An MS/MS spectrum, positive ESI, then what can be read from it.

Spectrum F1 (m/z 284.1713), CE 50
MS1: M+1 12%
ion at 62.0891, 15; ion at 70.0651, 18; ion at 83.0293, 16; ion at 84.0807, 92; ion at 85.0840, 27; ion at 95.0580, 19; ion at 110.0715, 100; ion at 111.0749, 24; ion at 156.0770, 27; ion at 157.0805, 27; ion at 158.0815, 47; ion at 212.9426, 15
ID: Likely formula C12H21N5O3 ([M+H]+, ion C12H22N5O3+). (p = 0.96). Retention time: 17.1 min.
Peak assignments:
- 70.0651: C4H8N+
- 84.0807: C5H10N+
- 110.0715: C5H8N3+
- 156.0770: C6H10N3O2+
- 158.0815: C7H12NO3+
Chance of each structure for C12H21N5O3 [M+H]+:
- 45% lysylhistidine, NCCCCC(N)C(=O)NC(Cc1cnc[nH]1)C(=O)O
- 5% Histidinyl-Lysine, NCCCCC(NC(=O)C(N)Cc1c[nH]cn1)C(=O)O
- 50% something else

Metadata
Source: Escherichia coli
Instrument: Thermo Orbitrap Exploris 240
Time: 2 h
Material: culture supernatant
Treatment: untreated growth control
Strain: clinical isolate
Sample: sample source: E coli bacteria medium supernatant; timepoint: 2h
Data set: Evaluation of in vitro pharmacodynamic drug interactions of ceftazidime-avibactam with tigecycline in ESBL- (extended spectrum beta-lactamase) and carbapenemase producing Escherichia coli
